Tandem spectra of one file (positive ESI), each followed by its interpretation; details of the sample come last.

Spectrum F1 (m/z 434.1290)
	96.045 18 "C5H6NO+"
	97.029 32 "C5H5O2+"
	114.055 11 "C5H8NO2+"
	138.055 12 "C7H8NO2+"
	150.055 20 "C8H8NO2+"
	152.034 20 "C7H6NO3+"
	156.065 31 "C7H10NO3+"
	166.050 32 "C8H8NO3+"
	167.033 13 "C8H7O4+"
	190.050 24 "C10H8NO3+"
	194.045 38 "C9H8NO4+"
	195.029 35 "C9H7O5+"
	203.055 18 "C8H11O6+"
	208.061 12 "C10H10NO4+"
	212.055 75 "C9H10NO5+"
	236.055 100 "C11H10NO5+"
	254.066 62 "C11H12NO6+"
	296.076 17 "C13H14NO7+"
	314.087 21 "C13H16NO8+"
	329.177 17
	332.096 16
	374.107 22
Annotation: Best ion formula, uncertain: C17H24NO12+. Confidence 0.81. Retention 5.3 min.

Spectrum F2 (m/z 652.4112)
	80.055 3
	87.045 20 "C4H7O2+"
	89.060 100 "C4H9O2+"
	102.068 3
	131.070 5 "C6H11O3+"
	133.086 66 "C6H13O3+"
	177.112 18 "C8H17O4+"
	221.138 4 "C10H21O5+"
	635.385 6
Annotation: Formula C28H58O15, ion [M+NH4]+. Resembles HO-PEG14-OH (OCCOCCOCCOCCOCCOCCOCCOCCOCCOCCOCCOCCOCCOCCO) but not peak for peak; possibly an isomer. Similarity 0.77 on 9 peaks. Retention 5.4 min.

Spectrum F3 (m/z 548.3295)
	77.955 3
	77.959 4
	77.962 3
	80.055 4
	87.045 16 "C4H7O2+"
	89.060 100 "C4H9O2+"
	117.055 5 "C5H9O3+"
	133.086 73 "C6H13O3+"
	161.081 5 "C7H13O4+"
	175.097 3
	177.112 20 "C8H17O4+"
	205.107 10 "C9H17O5+"
	221.137 5
	311.831 4
	311.859 5
	503.305 9
	531.303 6 "C23H47O13+"
	548.323 5 "C23H50NO13+ precursor"
Annotation: Likely formula C23H46O13 ([M+NH4]+, ion C23H50NO13+). Likely class: Carboxylic acids and derivatives. Confidence 0.97. Retention 5.5 min.
Candidates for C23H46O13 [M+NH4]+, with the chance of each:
  O=C(O)CCOCCOCCOCCOCCOCCOCCOCCOCCOCCOCCO (0.20)
  COC(=O)COCCOCCOCCOCCOCCOCCOCCOCCOCCOCCO (0.12)
  O=COCCOCCOCCOCCOCCOCCOCCOCCOCCOCCOCCO (in silico) (0.11)
  not listed (0.57)

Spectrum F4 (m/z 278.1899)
	84.081 6 "C5H10N+"
	90.977 4
	91.055 27 "C7H7+"
	105.070 23 "C8H9+"
	117.070 19 "C9H9+"
	129.070 2 "C10H9+"
	155.086 5 "C12H11+"
	171.065 3
	178.077 3
	179.086 2 "C14H11+"
	183.912 2
	191.085 10 "C15H11+"
	193.101 2 "C15H13+"
	201.923 2
	204.093 2
	205.101 5
	213.922 18
	218.109 6 "C17H14+•"
	231.933 3
	233.132 35 "C18H17+"
	236.939 4
	278.190 100 "C20H24N+ precursor"
Annotation: Composition C20H24N+; not identified further. Confidence 1.00. Retention 6.5 min.

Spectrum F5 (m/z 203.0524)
	97.011 3 "C5H5S+"
	109.011 4 "C6H5S+"
	125.006 24 "C6H5OS+ (*S(=O)c1ccccc1)"
	185.042 3 "C12H9S+"
	186.050 35 "C12H10S+•"
	203.052 100 "C12H11OS+ precursor"
Annotation: C12H10OS, seen as [M+H]+. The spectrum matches Diphenylsulfoxide, O=S(c1ccccc1)c1ccccc1 (MSI level 2). Retention 7.0 min.

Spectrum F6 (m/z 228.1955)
	81.070 38 "C6H9+"
	83.086 36 "C6H11+"
	93.070 12 "C7H9+"
	95.086 100 "C7H11+"
	97.102 31 "C7H13+"
	109.101 65 "C8H13+"
	111.081 11 "C7H11O+"
	116.952 11
	119.086 22 "C9H11+"
	119.975 12
	128.951 23
	133.101 24 "C10H13+"
	147.117 14 "C11H15+"
	151.148 13 "C11H19+"
	163.940 47
	163.964 19
	175.148 84 "C13H19+"
	181.951 12
	186.956 21
	193.159 33 "C13H21O+"
	211.169 13 "C13H23O2+"
	228.196 21 "C13H26NO2+ precursor"
Annotation: Composition C13H26NO2+; not identified further. Confidence 1.00. Retention 7.3 min.

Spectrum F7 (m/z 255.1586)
	81.070 4
	95.086 9 "C7H11+"
	107.086 4 "C8H11+"
	109.101 20 "C8H13+"
	111.081 3
	121.101 3
	123.117 4
	125.096 4 "C8H13O+"
	135.081 4
	135.117 3
	137.096 6 "C9H13O+"
	139.075 12 "C8H11O2+"
	149.132 13 "C11H17+"
	151.148 12 "C11H19+"
	167.143 8 "C11H19O+"
	191.143 3
	193.159 3
	195.138 100 "C12H19O2+"
	237.184 4
	255.158 15 "C14H23O4+ precursor"
Annotation: Composition C14H23O4+; not identified further. Confidence 0.99. Retention 7.4 min.

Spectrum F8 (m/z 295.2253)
	81.070 50 "C6H9+"
	91.055 20 "C7H7+"
	93.070 24 "C7H9+"
	95.050 50
	95.086 49 "C7H11+"
	99.045 47
	107.086 26 "C8H11+"
	109.102 37 "C8H13+"
	119.086 21 "C9H11+"
	121.101 30 "C9H13+"
	123.081 20
	123.117 17 "C9H15+"
	133.101 32 "C10H13+"
	135.117 17 "C10H15+"
	145.101 19 "C11H13+"
	147.117 22 "C11H15+"
	149.096 18
	161.133 19 "C12H17+"
	219.174 24
	259.206 29 "C18H27O+"
	277.216 100 "C18H29O2+"
	295.226 73 "C18H31O3+ precursor"
Annotation: Level 3: C18H30O3 | [M+H]+ | FA 18:3;O or isomer. The places of the oxygens and of any double bond are not determined. Retention 7.4 min.

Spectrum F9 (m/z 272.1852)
	109.101 7 "C8H13+"
	137.096 3
	139.075 5 "C8H11O2+"
	149.133 5 "C11H17+"
	151.148 6 "C11H19+"
	167.143 4
	195.138 100 "C12H19O2+"
	254.247 5
	255.159 67 "C14H23O4+"
Annotation: Composition C14H26NO4+; not identified further. Confidence 1.00. Retention 7.4 min.

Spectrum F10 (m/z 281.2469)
	81.070 72 "C6H9+"
	83.086 25 "C6H11+"
	85.065 15 "C5H9O+"
	85.102 15 "C6H13+"
	93.070 18 "C7H9+"
	95.086 100 "C7H11+"
	97.065 16 "C6H9O+"
	97.102 15 "C7H13+"
	99.044 64 "C5H7O2+"
	105.070 14 "C8H9+"
	107.086 26 "C8H11+"
	109.101 57 "C8H13+"
	119.086 14 "C9H11+"
	121.101 32 "C9H13+"
	123.117 31 "C9H15+"
	133.101 21 "C10H13+"
	135.117 21 "C10H15+"
	147.117 18 "C11H15+"
	149.132 14 "C11H17+"
	245.226 33 "C18H29+"
	263.237 28 "C18H31O+"
	281.248 63 "C18H33O2+ precursor"
Annotation: Composition C18H33O2+; not identified further. Confidence 1.00. Retention 7.4 min.

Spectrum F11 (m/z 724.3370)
	77.968 4
	87.045 24 "C4H7O2+"
	89.060 8 "C4H9O2+"
	133.087 6 "C6H13O3+"
	155.070 100 "C8H11O3+"
	173.081 15 "C8H13O4+"
	191.092 6 "C8H15O5+"
	241.107 13
	259.117 23 "C12H19O6+"
	277.129 4 "C12H21O7+"
	311.869 4
	345.153 19 "C26H19N+•"
	363.165 4 "C16H27O9+"
	431.191 7 "C20H31O10+"
Annotation: Likely formula C32H50O17 ([M+NH4]+, ion C32H54NO17+). Confidence 0.99. Retention 7.5 min.
Candidates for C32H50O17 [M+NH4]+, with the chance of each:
  CC(O)CC(=O)OC(C)CC(=O)OC(C)CC(=O)OC(C)CC(=O)OC(C)CC(=O)OC(C)CC(=O)OC(C)CC(=O)OC(C)CC(=O)O (in silico) (0.24)
  not listed (0.76)

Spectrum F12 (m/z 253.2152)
	81.070 78 "C6H9+"
	83.086 23 "C6H11+"
	85.065 27 "C5H9O+"
	93.070 29 "C7H9+"
	95.086 100 "C7H11+"
	97.065 20 "C6H9O+"
	97.102 14 "C7H13+"
	98.984 52
	99.081 15 "C6H11O+"
	107.086 24 "C8H11+"
	109.101 43 "C8H13+"
	119.086 17 "C9H11+"
	121.101 37 "C9H13+"
	123.117 20 "C9H15+"
	133.101 27 "C10H13+"
	135.117 25 "C10H15+"
	147.117 17
	161.132 16
	217.195 28 "C16H25+"
	235.169 14
	235.205 18
	253.216 81 "C16H29O2+ precursor"
Annotation: Composition C16H29O2+; not identified further. Likely class: Fatty Acyls. Confidence 1.00. Retention 7.6 min.

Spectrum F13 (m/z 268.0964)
	184.112 4 "C13H14N+"
	212.107 11 "C14H14NO+"
	240.102 1 "C15H14NO2+"
	268.097 100 "C16H14NO3+ precursor"
Annotation: Composition C16H14NO3+; not identified further. Confidence 1.00. Retention 7.7 min.
Candidates, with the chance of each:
  Coumarin 343, O=C(O)c1cc2cc3c4c(c2oc1=O)CCCN4CCC3 as [M+H-H2O]+ (0.30)
  Cc1cc(=O)oc2c1c(=O)n1c3c(cccc23)CCC1 as [M+H]+ (0.04)
  not listed (0.66)

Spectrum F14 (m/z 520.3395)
	86.097 21 "C5H12N+"
	89.060 12
	104.107 68 "C5H14NO+"
	125.000 7 "C2H6O4P+"
	133.086 7
	184.073 100 "C5H15NO4P+"
	502.327 6
	520.340 22 "C26H51NO7P+ precursor"
Annotation: Lipid: LPC 18:2 (C26H50NO7P, [M+H]+). The chain is known only by its carbons and double bonds. Retention 7.7 min.

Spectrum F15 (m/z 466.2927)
	81.070 6 "C6H9+"
	83.086 6 "C6H11+"
	87.045 11 "C4H7O2+"
	95.086 7 "C7H11+"
	109.102 4 "C8H13+"
	121.101 4 "C9H13+"
	122.081 5 "C4H12NO3+"
	155.070 19 "C8H11O3+"
	173.081 5 "C8H13O4+"
	177.067 3
	216.065 3
	259.117 9
	277.127 4
	294.278 7
	325.273 100 "C20H37O3+"
Annotation: lysophosphatidylethanolamine; LPE 17:1; C22H44NO7P; [M+H]+. Retention 7.8 min.

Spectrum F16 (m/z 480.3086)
	81.071 9 "C6H9+"
	83.086 6 "C6H11+"
	87.045 8 "C4H7O2+"
	95.086 8 "C7H11+"
	109.102 6 "C8H13+"
	121.102 5 "C9H13+"
	122.081 14 "C4H12NO3+"
	155.011 6 "C3H8O5P+"
	155.070 15 "C8H11O3+"
	167.055 6
	223.063 31
	225.043 18
	227.022 5
	256.300 8 "C17H38N+"
	259.118 6
	281.052 6
	297.083 8
	299.061 35
	308.294 12 "C20H38NO+"
	339.289 100 "C21H39O3+"
	355.071 9
	371.100 6
Annotation: Fragments are those of a lysophosphatidylethanolamine. Mass fits LPE 18:1, C23H46NO7P, as [M+H]+. The chain is known only by its carbons and double bonds. Retention 7.9 min.

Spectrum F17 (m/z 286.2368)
	79.055 5 "C6H7+"
	81.034 16 "C5H5O+"
	81.070 18 "C6H9+"
	83.086 4 "C6H11+"
	85.102 4 "C6H13+"
	93.070 7 "C7H9+"
	95.050 9 "C6H7O+"
	95.086 13 "C7H11+"
	109.101 10 "C8H13+"
	121.101 7 "C9H13+"
	123.117 12 "C9H15+"
	133.101 5 "C10H13+"
	135.081 6 "C9H11O+"
	135.117 6 "C10H15+"
	141.127 23 "C9H17O+"
	155.143 7 "C10H19O+"
	205.195 6 "C15H25+"
	215.180 10 "C16H23+"
	223.205 9
	233.190 16 "C16H25O+"
	251.200 100 "C16H27O2+"
	269.211 60 "C16H29O3+"
Annotation: Composition C16H32NO3+; not identified further. Confidence 1.00. Retention 7.9 min.

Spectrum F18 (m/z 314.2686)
	81.034 4 "C5H5O+"
	81.070 10 "C6H9+"
	83.086 4 "C6H11+"
	93.070 4
	95.050 38 "C6H7O+"
	95.086 14 "C7H11+"
	99.045 4
	107.086 4 "C8H11+"
	109.065 5 "C7H9O+"
	109.102 11 "C8H13+"
	121.101 7 "C9H13+"
	123.117 5 "C9H15+"
	133.101 4
	135.117 5 "C10H15+"
	203.180 4
	221.190 19 "C15H25O+"
	243.211 4 "C18H27+"
	261.221 9
	268.097 17
	279.232 100 "C18H31O2+"
	286.107 7
	297.242 18 "C18H33O3+"
Annotation: Likely formula C18H32O3 ([M+NH4]+, ion C18H36NO3+). Confidence 0.97. Retention 7.9 min.
Candidates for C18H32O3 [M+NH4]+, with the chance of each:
  CCCCCCCCCCC(=O)CCC(=O)CCC(C)=O (in silico) (0.04)
  octadecane-3,6,9-trione, CCCCCCCCCC(=O)CCC(=O)CCC(=O)CC (0.03)
  15,15-dimethylhexadecane-2,5,13-trione, CC(=O)CCC(=O)CCCCCCCC(=O)CC(C)(C)C (0.03)
  not listed (0.90)

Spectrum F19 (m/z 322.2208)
	81.070 8 "C6H9+"
	83.086 18 "C6H11+"
	99.081 9 "C6H11O+"
	113.096 3
	123.117 15 "C9H15+"
	125.133 5 "C9H17+"
	155.143 36 "C10H19O+"
	185.154 100 "C11H21O2+"
	203.164 3
	215.164 4
	299.062 5
Annotation: Likely formula C15H28O6 ([M+NH4]+, ion C15H32NO6+). Confidence 0.98. Retention 7.9 min.
Candidates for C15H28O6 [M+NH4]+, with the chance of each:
  9-(acetyloxymethoxy)nonoxymethyl acetate, CC(=O)OCOCCCCCCCCCOCOC(C)=O (0.16)
  not listed (0.84)

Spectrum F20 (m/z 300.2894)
	81.070 21 "C6H9+"
	83.086 20 "C6H11+"
	89.060 31
	93.070 8 "C7H9+"
	95.086 34 "C7H11+"
	97.065 7 "C6H9O+"
	97.102 17 "C7H13+"
	103.039 56
	109.101 27 "C8H13+"
	111.117 7 "C8H15+"
	121.101 15 "C9H13+"
	123.117 12 "C9H15+"
	133.086 19
	135.117 15 "C10H15+"
	137.133 8 "C10H17+"
	149.132 13 "C11H17+"
	247.242 22 "C18H31+"
	265.217 19
	265.252 24
	282.279 54 "C18H36NO+"
	283.175 20
	283.263 100 "C18H35O2+"
Annotation: Composition C18H38NO2+; not identified further. Confidence 1.00. Retention 8.0 min.

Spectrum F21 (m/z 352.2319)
	81.070 9 "C6H9+"
	83.086 16 "C6H11+"
	89.060 5 "C4H9O2+"
	99.081 8 "C6H11O+"
	103.039 9 "C4H7O3+"
	113.096 3
	123.117 21 "C9H15+"
	125.133 4 "C9H17+"
	155.143 49 "C10H19O+"
	173.154 5 "C10H21O2+"
	185.154 100 "C11H21O2+"
	195.123 4
	203.164 7 "C11H23O3+"
	215.164 5 "C12H23O3+"
Annotation: Likely formula C16H30O7 ([M+NH4]+, ion C16H34NO7+). Likely class: Carboxylic acids and derivatives. Confidence 0.99. Retention 8.0 min.

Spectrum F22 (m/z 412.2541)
	81.070 8 "C6H9+"
	83.086 12 "C6H11+"
	99.081 9 "C6H11O+"
	103.039 42 "C4H7O3+"
	113.096 3
	123.117 28 "C9H15+"
	125.132 5 "C9H17+"
	143.143 4
	155.143 69 "C10H19O+"
	173.153 12 "C10H21O2+"
	185.153 100 "C11H21O2+"
	203.164 14 "C11H23O3+"
	215.164 13 "C12H23O3+"
Annotation: Likely formula C18H34O9 ([M+NH4]+, ion C18H38NO9+). Confidence 0.96. Retention 8.0 min.

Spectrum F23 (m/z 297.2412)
	81.034 19 "C5H5O+"
	81.070 26 "C6H9+"
	83.086 11 "C6H11+"
	93.070 10 "C7H9+"
	95.050 93 "C6H7O+"
	95.086 34 "C7H11+"
	97.102 8 "C7H13+"
	99.044 7 "C5H7O2+"
	107.086 10 "C8H11+"
	109.065 11 "C7H9O+"
	109.101 22 "C8H13+"
	121.101 13 "C9H13+"
	123.117 9 "C9H15+"
	133.102 7 "C10H13+"
	135.117 11 "C10H15+"
	147.117 7 "C11H15+"
	203.180 8 "C15H23+"
	221.190 40 "C15H25O+"
	243.211 7 "C18H27+"
	261.221 11 "C18H29O+"
	279.232 100 "C18H31O2+"
	297.242 11 "C18H33O3+ precursor"
Annotation: Composition C18H33O3+; not identified further. Confidence 0.98. May be an in-source fragment of F18. Retention 8.0 min.

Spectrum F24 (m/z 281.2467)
	81.070 30 "C6H9+"
	83.086 10 "C6H11+"
	85.102 14 "C6H13+"
	93.070 11 "C7H9+"
	95.086 50 "C7H11+"
	97.065 14 "C6H9O+"
	97.102 7 "C7H13+"
	99.044 100 "C5H7O2+"
	107.086 9 "C8H11+"
	109.101 22 "C8H13+"
	121.101 11 "C9H13+"
	123.117 8 "C9H15+"
	127.075 17 "C7H11O2+"
	133.101 11 "C10H13+"
	135.117 11 "C10H15+"
	169.159 15 "C11H21O+"
	205.195 13 "C15H25+"
	223.206 8 "C15H27O+"
	239.237 13 "C16H31O+"
	245.226 23 "C18H29+"
	263.237 12 "C18H31O+"
	281.247 36 "C18H33O2+ precursor"
Annotation: Composition C18H33O2+; not identified further. Confidence 1.00. Retention 8.1 min.
Candidates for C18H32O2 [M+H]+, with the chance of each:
  octadec-9-ene-2,5-dione, CCCCCCCCC=CCCCC(=O)CCC(C)=O (0.06)
  not listed (0.94)

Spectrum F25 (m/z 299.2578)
	81.070 96 "C6H9+"
	83.086 95 "C6H11+"
	85.102 39 "C6H13+"
	95.086 100 "C7H11+"
	97.102 100 "C7H13+"
	109.102 72 "C8H13+"
	111.117 52 "C8H15+"
	113.096 21 "C7H13O+"
	121.102 31 "C9H13+"
	123.117 43 "C9H15+"
	133.101 23 "C10H13+"
	135.117 21 "C10H15+"
	137.132 21 "C10H17+"
	141.127 26 "C9H17O+"
	147.117 21 "C11H15+"
	149.132 22 "C11H17+"
	161.132 21 "C12H17+"
	245.226 44 "C18H29+"
	253.252 23 "C17H33O+"
	263.237 45 "C18H31O+"
	281.246 24
	299.259 87 "C18H35O3+ precursor"
Annotation: Composition C18H35O3+; not identified further. Confidence 1.00. Retention 8.2 min.

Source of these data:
Mass spectrometer: Q Exactive
Run type: blank
Title: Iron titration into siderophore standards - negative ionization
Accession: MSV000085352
